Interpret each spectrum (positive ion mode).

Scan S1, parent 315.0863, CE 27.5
TOP, over 60%: 123.0442 [C7H7O2+]; 163.0389 [C9H7O3+]
MID, 5 to 25%: 147.0440 [C9H7O2+]; 165.0548 [C9H9O3+]
LOW, up to 5%: 119.0493 [C8H7O+]; 175.0393
Interpretation: Composition C17H15O6+; not identified further.

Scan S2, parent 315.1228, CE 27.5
TOP, over 60%: 149.0597 [C9H9O2+]
HIGH, 25 to 60%: 131.0492 [C9H7O+]
MID, 5 to 25%: 55.0188 [C3H3O+]; 103.0548 [C8H7+]; 107.0496 [C7H7O+]; 121.0651 [C8H9O+]
LOW, up to 5%: 93.0704 [C7H9+]; 297.1119 [C18H17O4+ (loss of H2O)]; 297.1841
Interpretation: Composition C18H19O5+; not identified further.

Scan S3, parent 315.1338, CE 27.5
TOP, over 60%: 315.1335 [precursor]
HIGH, 25 to 60%: 255.1127 [C15H15N2O2+ (loss of C2H4O2)]
MID, 5 to 25%: 140.0707 [C7H10NO2+]; 168.0655 [C8H10NO3+]; 225.1020 [C14H13N2O+ (loss of C3H6O3)]; 269.1285 [C16H17N2O2+ (loss of CH2O2)]; 297.1233 [C17H17N2O3+ (loss of H2O)]
LOW, up to 5%: 55.0188 [C3H3O+]; 69.0707 [C5H9+]; 95.0858 [C7H11+]; 148.0756 [C9H10NO+]; 199.0864 [C12H11N2O+]; 214.1102; 215.1177 [C13H15N2O+]; 226.0868 [C14H12NO2+ (loss of C3H7NO2)]; 227.1166; 237.1274; 242.1051; 243.1128 [C14H15N2O2+ (loss of C3H4O2)]; 252.1017 [C16H14NO2+ (loss of CH5NO2)]; 287.1386 [C16H19N2O3+ (loss of CO)]; 297.1840
Interpretation: Composition C17H19N2O4+; not identified further.

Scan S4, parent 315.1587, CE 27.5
TOP, over 60%: 237.1272 [C17H17O+ (loss of C2H6O3)]; 315.1597 [precursor]
HIGH, 25 to 60%: 181.1009 [C14H13+]; 222.1036 [C16H14O+•]; 255.1378 [C17H19O2+ (loss of C2H4O2)]; 300.0620
MID, 5 to 25%: 69.0342 [C4H5O+]; 81.0704 [C6H9+]; 159.0803 [C11H11O+]; 167.0853 [C13H11+]; 171.0809 [C12H11O+]; 179.0856 [C14H11+]; 185.0963 [C13H13O+]; 193.1006 [C15H13+]; 194.1096 [C15H14+•]; 195.1170 [C15H15+]; 204.0931 [C16H12+•]; 207.0811; 209.1328 [C16H17+]; 213.1276 [C15H17O+]; 219.1167 [C17H15+ (loss of C2H8O4)]; 227.1428 [C16H19O+ (loss of C3H4O3)]
Interpretation: Composition C19H23O4+; not identified further.

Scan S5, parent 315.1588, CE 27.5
TOP, over 60%: 237.1271 [C17H17O+ (loss of C2H6O3)]; 315.1588 [precursor]
HIGH, 25 to 60%: 181.1012 [C14H13+]; 222.1036 [C16H14O+•]; 255.1379 [C17H19O2+ (loss of C2H4O2)]
MID, 5 to 25%: 67.0550 [C5H7+]; 165.0697 [C13H9+]; 167.0857 [C13H11+]; 173.0960 [C12H13O+]; 179.0858 [C14H11+]; 180.0933; 185.0963 [C13H13O+]; 194.1093 [C15H14+•]; 195.1167 [C15H15+]; 196.0884; 204.0932 [C16H12+•]; 207.0808; 208.0883; 209.0964 [C15H13O+]; 209.1321 [C16H17+]; 219.1172 [C17H15+ (loss of C2H8O4)]; 227.1430 [C16H19O+ (loss of C3H4O3)]
Interpretation: Composition C19H23O4+; not identified further.

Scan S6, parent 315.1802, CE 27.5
TOP, over 60%: 85.0289 [C4H5O2+]; 93.0703 [C7H9+]; 107.0859 [C8H11+]; 135.1167 [C10H15+]
HIGH, 25 to 60%: 79.0548 [C6H7+]; 81.0705 [C6H9+]; 95.0859 [C7H11+]; 97.0654 [C6H9O+]; 105.0702 [C8H9+]; 109.0650 [C7H9O+]; 109.1015 [C8H13+]; 119.0855 [C9H11+]; 131.0852 [C10H11+]; 133.1010 [C10H13+]; 135.0800 [C9H11O+]; 145.1011 [C11H13+]; 153.1275 [C10H17O+]; 157.1010 [C12H13+]; 165.1275 [C11H17O+]; 171.1170 [C13H15+]; 297.1837
MID, 5 to 25%: 69.0342 [C4H5O+]
Interpretation: Composition C16H27O6+; not identified further.

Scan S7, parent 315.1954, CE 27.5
TOP, over 60%: 297.1846 [C20H25O2+ (loss of H2O)]; 315.1945 [precursor]
HIGH, 25 to 60%: 105.0704 [C8H9+]; 119.0855 [C9H11+]; 133.1012 [C10H13+]; 143.0858 [C11H11+]; 145.1015 [C11H13+]; 157.1013 [C12H13+]; 169.1012 [C13H13+]; 183.1173 [C14H15+]; 209.1329 [C16H17+]; 211.1486 [C16H19+]; 269.1906 [C19H25O+ (loss of CH2O2)]
MID, 5 to 25%: 81.0706 [C6H9+]; 93.0701 [C7H9+]; 95.0497 [C6H7O+]; 121.1013 [C9H13+]; 131.0862 [C10H11+]; 173.0957 [C12H13O+]; 195.1171 [C15H15+]; 239.1429 [C17H19O+ (loss of C3H8O2)]; 279.1753 [C20H23O+ (loss of 2 H2O)]
Interpretation: Composition C20H27O3+; not identified further.

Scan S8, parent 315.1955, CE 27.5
TOP, over 60%: 315.1956 [precursor]
MID, 5 to 25%: 95.0496 [C6H7O+]; 95.0860 [C7H11+]; 105.0703 [C8H9+]; 107.0859 [C8H11+]; 109.0652 [C7H9O+]; 119.0857 [C9H11+]; 133.1013 [C10H13+]; 145.1009 [C11H13+]; 155.0858 [C12H11+]; 157.1008 [C12H13+]; 161.0961 [C11H13O+]; 169.1010 [C13H13+]; 171.1169 [C13H15+]; 173.0960 [C12H13O+]; 175.1117 [C12H15O+]; 185.1330 [C14H17+]; 187.1120 [C13H15O+]; 199.1117 [C14H15O+]; 227.1432 [C16H19O+ (loss of C4H8O2)]; 269.1904 [C19H25O+ (loss of CH2O2)]; 297.1850 [C20H25O2+ (loss of H2O)]
Interpretation: Composition C20H27O3+; not identified further.

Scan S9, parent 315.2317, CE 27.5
TOP, over 60%: 69.0706 [C5H9+]; 315.2323 [precursor]
HIGH, 25 to 60%: 107.0858 [C8H11+]; 121.1015 [C9H13+]
MID, 5 to 25%: 57.0707 [C4H9+]; 83.0861 [C6H11+]; 95.0859 [C7H11+]; 297.1838
Interpretation: Composition C21H31O2+; not identified further.
Possible structures for C21H30O2 [M+H]+ (probability): delta9-Tetrahydrocannabinol, CCCCCc1cc(O)c2c(c1)OC(C)(C)C1CCC(C)=CC21 (21%) | not listed (79%)

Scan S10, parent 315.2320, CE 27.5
TOP, over 60%: 69.0707 [C5H9+]; 315.2318 [precursor]
MID, 5 to 25%: 55.0552 [C4H7+]; 57.0708 [C4H9+]; 81.0703 [C6H9+]; 82.0961; 83.0862 [C6H11+]; 93.0705 [C7H9+]; 95.0860 [C7H11+]; 107.0859 [C8H11+]; 121.1012 [C9H13+]; 131.0861 [C10H11+]; 145.1012 [C11H13+]; 149.1332 [C11H17+]; 173.0959 [C12H13O+]; 199.1489 [C15H19+]; 205.1891; 261.1537
LOW, up to 5%: 78.8801; 79.0550 [C6H7+]; 124.9229
Interpretation: Composition C21H31O2+; not identified further.

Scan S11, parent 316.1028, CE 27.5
TOP, over 60%: 124.0395 [C6H6NO2+]
MID, 5 to 25%: 75.0448 [C3H7O2+]; 97.0290 [C5H5O2+]; 101.0239 [C4H5O3+]; 106.0292 [C6H4NO+]; 116.0710 [C5H10NO2+]; 129.0546 [C6H9O3+]; 138.0550 [C7H8NO2+]; 193.0708 [C7H13O6+]; 298.0924 [C13H16NO7+ (loss of H2O)]; 316.1034 [precursor]
LOW, up to 5%: 81.0341; 83.0135; 86.0606 [C4H8NO+]; 245.1497
Interpretation: Tentative composition C13H18NO8+.

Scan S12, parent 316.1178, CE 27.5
TOP, over 60%: 207.0803 [C15H11O+]; 253.0858 [C16H13O3+ (loss of CH5NO2)]; 257.0805 [C15H13O4+ (loss of C2H5NO)]; 299.0912 [C17H15O5+ (loss of NH3)]
HIGH, 25 to 60%: 183.0805 [C13H11O+]; 270.1124 [C16H16NO3+ (loss of CH2O2)]; 316.1175 [precursor]
MID, 5 to 25%: 209.0960 [C15H13O+]; 211.0752 [C14H11O2+]; 229.0859 [C14H13O3+ (loss of C3H5NO2)]; 235.0748 [C16H11O2+ (loss of CH7NO3)]
LOW, up to 5%: 179.0855 [C14H11+]; 224.1067
Interpretation: Composition C17H18NO5+; not identified further.

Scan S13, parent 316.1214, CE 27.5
TOP, over 60%: 194.0938 [C11H14O3+•]
MID, 5 to 25%: 153.0544 [C8H9O3+]; 167.0162 [C8H7O2S+]; 169.0318 [C8H9O2S+]; 195.0473 [C10H11O2S+]; 209.0633 [C11H13O2S+]; 224.0371; 227.0736 [C11H15O3S+ (loss of C3H7NO2)]; 299.0947 [C14H19O5S+ (loss of NH3)]; 316.1213 [precursor]
LOW, up to 5%: 55.0552 [C4H7+]; 162.0673; 163.0756 [C10H11O2+]; 176.0831; 193.0324; 281.0847; 298.1105 [C14H20NO4S+ (loss of H2O)]
Interpretation: Precursor ion composition C14H22NO5S+; no structure assigned.

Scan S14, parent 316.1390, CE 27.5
TOP, over 60%: 154.0862 [C8H12NO2+]
MID, 5 to 25%: 85.0290 [C4H5O2+]; 126.0915 [C7H12NO+]; 316.1412 [precursor]
LOW, up to 5%: 69.0343; 97.0289; 124.0393 [C6H6NO2+]
Interpretation: Composition C14H22NO7+; not identified further.

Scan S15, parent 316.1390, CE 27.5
TOP, over 60%: 154.0862 [C8H12NO2+]
MID, 5 to 25%: 85.0290 [C4H5O2+]; 126.0915 [C7H12NO+]; 316.1412 [precursor]
LOW, up to 5%: 69.0343; 97.0289; 124.0393 [C6H6NO2+]
Interpretation: Composition C14H22NO7+; not identified further.

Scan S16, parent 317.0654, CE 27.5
TOP, over 60%: 317.0653 [precursor]
HIGH, 25 to 60%: 302.0418 [C15H10O7+•]
MID, 5 to 25%: 153.0181 [C7H5O4+]; 274.0467 [C14H10O6+•]; 285.0392 [C15H9O6+ (loss of CH4O)]
LOW, up to 5%: 139.0388 [C7H7O3+]; 165.0177 [C8H5O4+]; 229.0490 [C13H9O4+ (loss of C3H4O3)]; 257.0443 [C14H9O5+ (loss of C2H4O2)]; 273.0388 [C14H9O6+ (loss of C2H4O)]
Interpretation: Composition C16H13O7+; not identified further.

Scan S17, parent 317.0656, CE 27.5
TOP, over 60%: 317.0653 [precursor]
HIGH, 25 to 60%: 302.0419 [C15H10O7+•]
MID, 5 to 25%: 274.0469 [C14H10O6+•]; 285.0392 [C15H9O6+ (loss of CH4O)]
LOW, up to 5%: 107.0857; 123.0438; 139.0388 [C7H7O3+]; 151.0390 [C8H7O3+]; 153.0181 [C7H5O4+]; 165.0184 [C8H5O4+]; 165.0545; 229.0488 [C13H9O4+ (loss of C3H4O3)]; 257.0440 [C14H9O5+ (loss of C2H4O2)]; 273.0385; 299.2000
Interpretation: C16H12O7, [M+H]+: Isorhamnetin or an isomer (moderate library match). COc1cc(-c2oc3cc(O)cc(O)c3c(=O)c2O)ccc1O Alternative with the same formula: Tamarixetin (COc1ccc(-c2oc3cc(O)cc(O)c3c(=O)c2O)cc1O). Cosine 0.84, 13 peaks.

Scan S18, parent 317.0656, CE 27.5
TOP, over 60%: 317.0655 [precursor]
HIGH, 25 to 60%: 302.0418 [C15H10O7+•]
MID, 5 to 25%: 153.0183 [C7H5O4+]; 274.0470 [C14H10O6+•]; 285.0389 [C15H9O6+ (loss of CH4O)]
LOW, up to 5%: 123.0442 [C7H7O2+]; 139.0389 [C7H7O3+]; 151.0386 [C8H7O3+]; 165.0180 [C8H5O4+]; 165.0546 [C9H9O3+]; 229.0489 [C13H9O4+ (loss of C3H4O3)]; 257.0438 [C14H9O5+ (loss of C2H4O2)]; 273.0396 [C14H9O6+ (loss of C2H4O)]
Interpretation: Composition C16H13O7+; not identified further.

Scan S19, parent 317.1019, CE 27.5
TOP, over 60%: 317.1017 [precursor]
HIGH, 25 to 60%: 229.0858 [C14H13O3+ (loss of C3H4O3)]; 257.0807 [C15H13O4+ (loss of C2H4O2)]
MID, 5 to 25%: 67.0551 [C5H7+]; 147.0443 [C9H7O2+]; 171.0439 [C11H7O2+]; 175.0754 [C11H11O2+]; 299.0912 [C17H15O5+ (loss of H2O)]
LOW, up to 5%: 71.0133 [C3H3O2+]; 117.0696 [C9H9+]; 143.0852 [C11H11+]; 145.0648 [C10H9O+]; 151.0756 [C9H11O2+]; 171.0801 [C12H11O+]; 177.0909 [C11H13O2+]; 195.1015; 203.1069 [C13H15O2+]; 221.1174; 228.0774; 249.1274; 255.1387; 299.1636
Interpretation: Ion C17H17O6+, likely [M+H]+ of C17H16O6; structure open.

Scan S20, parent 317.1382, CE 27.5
TOP, over 60%: 137.0597 [C8H9O2+]; 151.0753 [C9H11O2+]
HIGH, 25 to 60%: 175.0753 [C11H11O2+]; 317.1392 [precursor]
MID, 5 to 25%: 91.0548 [C7H7+]; 119.0494 [C8H7O+]; 121.0648 [C8H9O+]; 123.0445 [C7H7O2+]; 129.0700 [C10H9+]; 147.0442 [C9H7O2+]; 149.0595 [C9H9O2+]; 157.0647 [C11H9O+]; 165.0545 [C9H9O3+]; 201.1273 [C14H17O+]; 221.0606 [C15H9O2+ (loss of C3H12O3)]; 221.0949; 225.0908 [C15H13O2+ (loss of C3H8O3)]; 239.0713 [C15H11O3+ (loss of C3H10O2)]; 253.0862 [C16H13O3+ (loss of C2H8O2)]; 271.0962 [C16H15O4+ (loss of C2H6O)]; 273.1118 [C16H17O4+ (loss of C2H4O)]; 299.1271 [C18H19O4+ (loss of H2O)]
Interpretation: Ion C18H21O5+, likely [M+H]+ of C18H20O5; structure open.

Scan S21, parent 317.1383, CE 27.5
TOP, over 60%: 137.0598 [C8H9O2+]
HIGH, 25 to 60%: 151.0752 [C9H11O2+]
MID, 5 to 25%: 91.0550 [C7H7+]; 95.0860 [C7H11+]; 107.0858 [C8H11+]; 119.0854 [C9H11+]; 121.0646 [C8H9O+]; 123.0439 [C7H7O2+]; 129.0700 [C10H9+]; 133.1013 [C10H13+]; 145.1013 [C11H13+]; 147.0440 [C9H7O2+]; 149.0596 [C9H9O2+]; 157.0644 [C11H9O+]; 167.0705 [C9H11O3+]; 175.0752 [C11H11O2+]; 211.0753 [C14H11O2+]; 271.0961 [C16H15O4+ (loss of C2H6O)]; 273.1115 [C16H17O4+ (loss of C2H4O)]; 299.1274 [C18H19O4+ (loss of H2O)]; 299.1999; 317.1379 [precursor]
Interpretation: Composition C18H21O5+; not identified further.

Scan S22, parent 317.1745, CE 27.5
TOP, over 60%: 239.1429 [C17H19O+ (loss of C2H6O3)]; 317.1753 [precursor]
HIGH, 25 to 60%: 257.1535 [C17H21O2+ (loss of C2H4O2)]
MID, 5 to 25%: 81.0705 [C6H9+]; 107.0858 [C8H11+]; 109.0652 [C7H9O+]; 121.0652 [C8H9O+]; 131.0858 [C10H11+]; 145.1018 [C11H13+]; 147.0807 [C10H11O+]; 155.0853 [C12H11+]; 159.0808 [C11H11O+]; 169.1010 [C13H13+]; 181.1014 [C14H13+]; 183.1170 [C14H15+]; 197.0965 [C14H13O+]; 197.1334 [C15H17+]; 210.1042 [C15H14O+•]; 211.1129 [C15H15O+]; 213.1273 [C15H17O+]; 224.1198 [C16H16O+•]; 229.1228 [C15H17O2+ (loss of C4H8O2)]
Interpretation: Ion C19H25O4+, likely [M+H]+ of C19H24O4; structure open.

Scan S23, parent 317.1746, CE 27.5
TOP, over 60%: 317.1749 [precursor]
MID, 5 to 25%: 107.0860 [C8H11+]; 135.0805 [C9H11O+]; 169.1010 [C13H13+]; 211.1127 [C15H15O+]; 213.0914 [C14H13O2+]; 271.1690 [C18H23O2+ (loss of CH2O2)]; 299.1646 [C19H23O3+ (loss of H2O)]
LOW, up to 5%: 59.0501 [C3H7O+]; 95.0860 [C7H11+]; 109.1015 [C8H13+]; 119.0857 [C9H11+]; 121.1013 [C9H13+]; 133.1010 [C10H13+]; 139.1116 [C9H15O+]; 161.0960 [C11H13O+]; 183.1167 [C14H15+]; 195.1172 [C15H15+]; 231.1017 [C14H15O3+ (loss of C5H10O)]; 241.1213; 257.1169 [C16H17O3+ (loss of C3H8O)]; 299.2012
Interpretation: Composition C19H25O4+; not identified further.

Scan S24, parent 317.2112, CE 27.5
TOP, over 60%: 317.2108 [precursor]
MID, 5 to 25%: 163.0752 [C10H11O2+]; 213.1273 [C15H17O+]; 275.1637 [C17H23O3+ (loss of C3H6)]
LOW, up to 5%: 81.0704 [C6H9+]; 93.0703 [C7H9+]; 95.0858 [C7H11+]; 109.1014 [C8H13+]; 119.0856 [C9H11+]; 121.1013 [C9H13+]; 133.1009 [C10H13+]; 145.1011 [C11H13+]; 147.0800 [C10H11O+]; 159.0801 [C11H11O+]; 161.0961 [C11H13O+]; 171.0804 [C12H11O+]; 173.0965 [C12H13O+]; 173.1323 [C13H17+]; 187.1114 [C13H15O+]; 203.1062 [C13H15O2+]; 239.1434 [C17H19O+ (loss of C3H10O2)]; 299.2007 [C20H27O2+ (loss of H2O)]
Interpretation: Composition C20H29O3+; not identified further. Class: Prenol lipids.

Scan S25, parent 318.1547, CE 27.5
TOP, over 60%: 85.0291 [C4H5O2+]; 121.0649 [C8H9O+]; 138.0914 [C8H12NO+]; 156.1021 [C8H14NO2+]
HIGH, 25 to 60%: 70.0660 [C4H8N+]; 145.0497 [C6H9O4+]
MID, 5 to 25%: 69.0344 [C4H5O+]; 97.0288 [C5H5O2+]; 127.0390 [C6H7O3+]; 139.0392 [C7H7O3+]; 165.0553 [C9H9O3+]; 187.0757 [C12H11O2+]
LOW, up to 5%: 61.0294; 67.0551 [C5H7+]; 91.0397; 99.0449; 123.0447; 163.0615; 166.0584; 175.0875; 205.0859 [C12H13O3+]; 221.0929
Interpretation: Composition C14H24NO7+; not identified further.

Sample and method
Species named by the depositors: Taxus wallichiana var. chinensis
Mass spectrometer: Q Exactive
Dataset: Reference metabolome of Taxus wallichiana var. chinensis, several tissues, redundant spectra removed
